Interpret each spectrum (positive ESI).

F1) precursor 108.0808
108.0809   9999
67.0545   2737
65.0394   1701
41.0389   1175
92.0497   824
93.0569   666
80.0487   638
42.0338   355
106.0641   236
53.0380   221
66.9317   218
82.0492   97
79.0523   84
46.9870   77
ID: 2,6-Dimethylpyridine, C7H9N, [M+H]+, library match (level 2). SMILES Cc1cccc(C)n1. Class: Organoheterocyclic compounds > Pyridines and derivatives.
Fragment ions: m/z 41.0389 C3H5+; m/z 42.0338 C2H4N+; m/z 65.0394 C5H5+; m/z 67.0545 C5H7+; m/z 80.0487 C5H6N+; m/z 92.0497 C6H6N+; m/z 93.0569 C6H7N+•; m/z 108.0809 C7H10N+ precursor

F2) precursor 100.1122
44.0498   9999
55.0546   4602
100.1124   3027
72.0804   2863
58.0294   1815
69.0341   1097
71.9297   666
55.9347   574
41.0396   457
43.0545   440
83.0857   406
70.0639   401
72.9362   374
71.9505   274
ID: C6H14N+; most likely C6H13N as [M+H]+. No structure assigned.
Fragment ions: m/z 43.0545 C3H7+; m/z 44.0498 C2H6N+; m/z 55.0546 C4H7+; m/z 72.0804 C4H10N+; m/z 83.0857 C6H11+; m/z 100.1124 C6H14N+ precursor
Ranked candidates for C6H13N [M+H]+: CC1CCCCN1: 0.13; Cyclohexylamine, NC1CCCCC1: 0.06; 2,5-dimethylpyrrolidine, CC1CCC(C)N1: 0.03; something else: 0.78

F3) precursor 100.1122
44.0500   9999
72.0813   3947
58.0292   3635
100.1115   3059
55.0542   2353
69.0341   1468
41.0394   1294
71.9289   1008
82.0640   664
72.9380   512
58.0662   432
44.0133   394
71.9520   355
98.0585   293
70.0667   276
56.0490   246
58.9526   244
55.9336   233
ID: C6H14N+; most likely C6H13N as [M+H]+. No structure assigned.
Fragment ions: m/z 41.0394 C3H5+; m/z 44.0500 C2H6N+; m/z 55.0542 C4H7+; m/z 72.0813 C4H10N+; m/z 100.1115 C6H14N+ precursor
Ranked candidates for C6H13N [M+H]+: CC1CCCCN1: 0.13; Cyclohexylamine, NC1CCCCC1: 0.06; 2,5-dimethylpyrrolidine, CC1CCC(C)N1: 0.03; something else: 0.78

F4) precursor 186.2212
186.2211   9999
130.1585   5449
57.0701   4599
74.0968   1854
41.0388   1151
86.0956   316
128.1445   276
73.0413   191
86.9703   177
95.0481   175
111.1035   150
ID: Ion formula C12H28N+; adduct and structure open. Likely class: Organonitrogen compounds.
Fragment ions: m/z 41.0388 C3H5+; m/z 57.0701 C4H9+; m/z 74.0968 C4H12N+; m/z 86.0956 C5H12N+; m/z 130.1585 C8H20N+; m/z 186.2211 C12H28N+ precursor

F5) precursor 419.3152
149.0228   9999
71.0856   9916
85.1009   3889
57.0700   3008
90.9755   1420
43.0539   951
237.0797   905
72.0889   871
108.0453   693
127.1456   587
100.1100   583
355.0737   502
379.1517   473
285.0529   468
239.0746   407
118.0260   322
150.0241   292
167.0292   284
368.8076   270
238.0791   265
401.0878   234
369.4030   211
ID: Neutral formula C26H42O4 ([M+H]+); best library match Bis(3,5,5-trimethylhexyl) phthalate, SMILES CC(CCOC(=O)c1ccccc1C(=O)OCCC(C)CC(C)(C)C)CC(C)(C)C. The isomer Maxacalcitol (C=C1C(=CC=C2CCCC3(C)C2CCC3C(C)OCCC(C)(C)O)CC(O)CC1O) fits about as well.
Fragment ions: m/z 43.0539 C3H7+; m/z 57.0700 C4H9+; m/z 71.0856 C5H11+; m/z 85.1009 C6H13+; m/z 149.0228 C8H5O3+

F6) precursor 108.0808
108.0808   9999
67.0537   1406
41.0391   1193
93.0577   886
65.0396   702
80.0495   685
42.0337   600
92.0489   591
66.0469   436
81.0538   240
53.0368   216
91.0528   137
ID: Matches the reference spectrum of 2,6-Dimethylpyridine. Formula C7H9N, ion [M+H]+, structure Cc1cccc(C)n1. (Pyridines and derivatives).
Fragment ions: m/z 41.0391 C3H5+; m/z 42.0337 C2H4N+; m/z 67.0537 C5H7+; m/z 80.0495 C5H6N+; m/z 92.0489 C6H6N+; m/z 93.0577 C6H7N+•; m/z 108.0808 C7H10N+ precursor

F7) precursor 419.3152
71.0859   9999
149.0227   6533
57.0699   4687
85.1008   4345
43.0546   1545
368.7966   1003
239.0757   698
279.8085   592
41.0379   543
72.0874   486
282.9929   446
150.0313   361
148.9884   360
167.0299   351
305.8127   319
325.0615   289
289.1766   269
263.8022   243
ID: [M+H]+ of Bis(3,5,5-trimethylhexyl) phthalate (C26H42O4); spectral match. CC(CCOC(=O)c1ccccc1C(=O)OCCC(C)CC(C)(C)C)CC(C)(C)C A positional isomer or stereoisomer could give the same spectrum.
Fragment ions: m/z 43.0546 C3H7+; m/z 57.0699 C4H9+; m/z 71.0859 C5H11+; m/z 85.1008 C6H13+; m/z 149.0227 C8H5O3+

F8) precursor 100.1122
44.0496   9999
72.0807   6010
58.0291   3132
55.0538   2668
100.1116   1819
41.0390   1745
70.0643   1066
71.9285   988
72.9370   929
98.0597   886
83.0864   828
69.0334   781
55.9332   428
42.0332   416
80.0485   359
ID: C6H14N+; most likely C6H13N as [M+H]+. No structure assigned.
Fragment ions: m/z 41.0390 C3H5+; m/z 42.0332 C2H4N+; m/z 44.0496 C2H6N+; m/z 55.0538 C4H7+; m/z 70.0643 C4H8N+; m/z 72.0807 C4H10N+; m/z 100.1116 C6H14N+ precursor
Ranked candidates for C6H13N [M+H]+: CC1CCCCN1: 0.13; Cyclohexylamine, NC1CCCCC1: 0.06; 2,5-dimethylpyrrolidine, CC1CCC(C)N1: 0.03; something else: 0.78

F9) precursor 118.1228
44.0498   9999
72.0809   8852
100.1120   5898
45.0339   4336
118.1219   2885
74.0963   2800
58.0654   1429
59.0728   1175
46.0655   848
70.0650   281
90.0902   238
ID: Putatively N,N-Diethylethanolamine (C6H15NO, [M+H]+): CCN(CC)CCO. Class: Organic nitrogen compounds > Organonitrogen compounds.
Fragment ions: m/z 44.0498 C2H6N+; m/z 45.0339 C2H5O+; m/z 46.0655 C2H8N+; m/z 58.0654 C3H8N+; m/z 70.0650 C4H8N+; m/z 72.0809 C4H10N+; m/z 74.0963 C4H12N+; m/z 100.1120 C6H14N+; m/z 118.1219 C6H16NO+ precursor

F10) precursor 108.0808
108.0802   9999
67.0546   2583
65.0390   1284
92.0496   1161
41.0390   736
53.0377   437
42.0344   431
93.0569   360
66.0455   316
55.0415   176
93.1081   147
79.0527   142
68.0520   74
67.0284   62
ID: Putatively 2,6-Dimethylpyridine (C7H9N, [M+H]+): Cc1cccc(C)n1. Class: Organoheterocyclic compounds > Pyridines and derivatives.
Fragment ions: m/z 41.0390 C3H5+; m/z 42.0344 C2H4N+; m/z 65.0390 C5H5+; m/z 67.0546 C5H7+; m/z 92.0496 C6H6N+; m/z 93.0569 C6H7N+•; m/z 108.0802 C7H10N+ precursor

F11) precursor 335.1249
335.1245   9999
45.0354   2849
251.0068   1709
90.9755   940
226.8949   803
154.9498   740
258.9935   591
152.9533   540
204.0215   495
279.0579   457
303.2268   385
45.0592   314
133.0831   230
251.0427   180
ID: No confident match or formula.

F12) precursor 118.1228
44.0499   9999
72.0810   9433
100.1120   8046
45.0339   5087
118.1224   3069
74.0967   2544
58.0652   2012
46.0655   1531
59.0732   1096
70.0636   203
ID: N,N-Diethylethanolamine, C6H15NO, [M+H]+, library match (level 2). SMILES CCN(CC)CCO. Belongs to Organic nitrogen compounds / Organonitrogen compounds.
Fragment ions: m/z 44.0499 C2H6N+; m/z 45.0339 C2H5O+; m/z 46.0655 C2H8N+; m/z 58.0652 C3H8N+; m/z 72.0810 C4H10N+; m/z 74.0967 C4H12N+; m/z 100.1120 C6H14N+; m/z 118.1224 C6H16NO+ precursor

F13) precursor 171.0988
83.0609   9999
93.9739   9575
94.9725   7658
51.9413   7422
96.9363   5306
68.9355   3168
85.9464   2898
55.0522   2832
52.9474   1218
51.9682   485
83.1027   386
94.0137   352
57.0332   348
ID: No confident match or formula.

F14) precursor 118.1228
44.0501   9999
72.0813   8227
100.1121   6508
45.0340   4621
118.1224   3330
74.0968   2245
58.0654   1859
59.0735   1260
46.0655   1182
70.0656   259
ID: N,N-Diethylethanolamine, C6H15NO, [M+H]+, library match (level 2). SMILES CCN(CC)CCO. (Organic nitrogen compounds / Organonitrogen compounds).
Fragment ions: m/z 44.0501 C2H6N+; m/z 45.0340 C2H5O+; m/z 46.0655 C2H8N+; m/z 58.0654 C3H8N+; m/z 70.0656 C4H8N+; m/z 72.0813 C4H10N+; m/z 74.0968 C4H12N+; m/z 100.1121 C6H14N+; m/z 118.1224 C6H16NO+ precursor

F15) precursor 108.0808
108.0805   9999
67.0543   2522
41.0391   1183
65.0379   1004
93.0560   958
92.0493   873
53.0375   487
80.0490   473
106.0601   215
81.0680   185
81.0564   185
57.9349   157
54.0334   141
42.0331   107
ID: C7H9N, seen as [M+H]+. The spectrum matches 2,6-Dimethylpyridine, Cc1cccc(C)n1 (MSI level 2). Compound class: Organoheterocyclic compounds / Pyridines and derivatives.
Fragment ions: m/z 41.0391 C3H5+; m/z 42.0331 C2H4N+; m/z 65.0379 C5H5+; m/z 67.0543 C5H7+; m/z 80.0490 C5H6N+; m/z 92.0493 C6H6N+; m/z 108.0805 C7H10N+ precursor

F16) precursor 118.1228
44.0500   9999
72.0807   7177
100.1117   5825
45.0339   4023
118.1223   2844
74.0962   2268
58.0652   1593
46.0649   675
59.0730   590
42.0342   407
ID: Neutral formula C6H15NO ([M+H]+); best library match N,N-Diethylethanolamine, SMILES CCN(CC)CCO. Class: Organic nitrogen compounds / Organonitrogen compounds.
Fragment ions: m/z 44.0500 C2H6N+; m/z 45.0339 C2H5O+; m/z 46.0649 C2H8N+; m/z 58.0652 C3H8N+; m/z 72.0807 C4H10N+; m/z 74.0962 C4H12N+; m/z 100.1117 C6H14N+; m/z 118.1223 C6H16NO+ precursor

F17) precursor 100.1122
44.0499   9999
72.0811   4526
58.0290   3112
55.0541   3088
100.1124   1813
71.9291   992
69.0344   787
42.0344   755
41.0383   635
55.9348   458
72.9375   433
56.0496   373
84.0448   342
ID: C6H14N+; most likely C6H13N as [M+H]+. No structure assigned.
Fragment ions: m/z 41.0383 C3H5+; m/z 42.0344 C2H4N+; m/z 44.0499 C2H6N+; m/z 55.0541 C4H7+; m/z 72.0811 C4H10N+; m/z 100.1124 C6H14N+ precursor
Ranked candidates for C6H13N [M+H]+: CC1CCCCN1: 0.13; Cyclohexylamine, NC1CCCCC1: 0.06; 2,5-dimethylpyrrolidine, CC1CCC(C)N1: 0.03; something else: 0.78

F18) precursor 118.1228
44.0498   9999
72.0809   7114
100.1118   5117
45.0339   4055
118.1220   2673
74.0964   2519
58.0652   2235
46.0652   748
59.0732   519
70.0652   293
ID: [M+H]+, C6H15NO, CCN(CC)CCO, N,N-Diethylethanolamine [level 2]. (Organic nitrogen compounds / Organonitrogen compounds).
Fragment ions: m/z 44.0498 C2H6N+; m/z 45.0339 C2H5O+; m/z 46.0652 C2H8N+; m/z 58.0652 C3H8N+; m/z 70.0652 C4H8N+; m/z 72.0809 C4H10N+; m/z 74.0964 C4H12N+; m/z 100.1118 C6H14N+; m/z 118.1220 C6H16NO+ precursor

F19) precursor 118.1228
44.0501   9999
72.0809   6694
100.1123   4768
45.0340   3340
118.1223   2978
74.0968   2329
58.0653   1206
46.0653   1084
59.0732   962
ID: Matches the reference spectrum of N,N-Diethylethanolamine. Formula C6H15NO, ion [M+H]+, structure CCN(CC)CCO. Compound class: Organic nitrogen compounds / Organonitrogen compounds.
Fragment ions: m/z 44.0501 C2H6N+; m/z 45.0340 C2H5O+; m/z 46.0653 C2H8N+; m/z 58.0653 C3H8N+; m/z 72.0809 C4H10N+; m/z 74.0968 C4H12N+; m/z 100.1123 C6H14N+; m/z 118.1223 C6H16NO+ precursor

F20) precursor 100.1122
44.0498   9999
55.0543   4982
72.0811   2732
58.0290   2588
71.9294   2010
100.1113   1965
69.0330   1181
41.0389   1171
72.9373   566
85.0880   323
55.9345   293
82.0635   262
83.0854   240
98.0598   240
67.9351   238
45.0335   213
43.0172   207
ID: C6H14N+; most likely C6H13N as [M+H]+. No structure assigned.
Fragment ions: m/z 41.0389 C3H5+; m/z 44.0498 C2H6N+; m/z 55.0543 C4H7+; m/z 72.0811 C4H10N+; m/z 100.1113 C6H14N+ precursor
Ranked candidates for C6H13N [M+H]+: CC1CCCCN1: 0.13; Cyclohexylamine, NC1CCCCC1: 0.06; 2,5-dimethylpyrrolidine, CC1CCC(C)N1: 0.03; something else: 0.78

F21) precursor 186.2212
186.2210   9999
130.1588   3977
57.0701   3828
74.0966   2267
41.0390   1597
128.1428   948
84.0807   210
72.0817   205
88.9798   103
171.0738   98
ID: Ion formula C12H28N+; adduct and structure open. Likely class: Organonitrogen compounds.
Fragment ions: m/z 41.0390 C3H5+; m/z 57.0701 C4H9+; m/z 74.0966 C4H12N+; m/z 128.1428 C8H18N+; m/z 130.1588 C8H20N+; m/z 186.2210 C12H28N+ precursor

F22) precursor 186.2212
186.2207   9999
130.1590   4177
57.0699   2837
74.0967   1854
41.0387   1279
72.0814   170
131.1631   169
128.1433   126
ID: Neutral formula C12H27N ([M+H]+); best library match Tributylamine, SMILES CCCCN(CCCC)CCCC.
Fragment ions: m/z 57.0699 C4H9+; m/z 72.0814 C4H10N+; m/z 74.0967 C4H12N+; m/z 128.1433 C8H18N+; m/z 130.1590 C8H20N+; m/z 186.2207 C12H28N+ precursor

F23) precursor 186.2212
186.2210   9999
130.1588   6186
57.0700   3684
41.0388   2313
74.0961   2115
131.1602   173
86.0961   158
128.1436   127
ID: Neutral formula C12H27N ([M+H]+); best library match Tributylamine, SMILES CCCCN(CCCC)CCCC.
Fragment ions: m/z 57.0700 C4H9+; m/z 74.0961 C4H12N+; m/z 86.0961 C5H12N+; m/z 128.1436 C8H18N+; m/z 130.1588 C8H20N+; m/z 186.2210 C12H28N+ precursor

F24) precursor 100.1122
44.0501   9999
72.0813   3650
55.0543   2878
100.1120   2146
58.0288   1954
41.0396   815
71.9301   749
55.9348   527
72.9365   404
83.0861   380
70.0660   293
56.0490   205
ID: C6H14N+; most likely C6H13N as [M+H]+. No structure assigned.
Fragment ions: m/z 44.0501 C2H6N+; m/z 55.0543 C4H7+; m/z 72.0813 C4H10N+; m/z 100.1120 C6H14N+ precursor
Ranked candidates for C6H13N [M+H]+: CC1CCCCN1: 0.13; Cyclohexylamine, NC1CCCCC1: 0.06; 2,5-dimethylpyrrolidine, CC1CCC(C)N1: 0.03; something else: 0.78

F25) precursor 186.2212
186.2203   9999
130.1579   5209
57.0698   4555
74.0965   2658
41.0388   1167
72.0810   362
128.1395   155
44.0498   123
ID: Tributylamine, C12H27N, [M+H]+, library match (level 2). SMILES CCCCN(CCCC)CCCC.
Fragment ions: m/z 57.0698 C4H9+; m/z 72.0810 C4H10N+; m/z 74.0965 C4H12N+; m/z 130.1579 C8H20N+; m/z 186.2203 C12H28N+ precursor

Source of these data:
Species: Homo sapiens
Acquired on: 6545 Q-TOF LC/MS
Title: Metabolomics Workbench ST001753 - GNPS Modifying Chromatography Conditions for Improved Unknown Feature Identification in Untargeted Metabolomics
Keywords: GNPS
Accession: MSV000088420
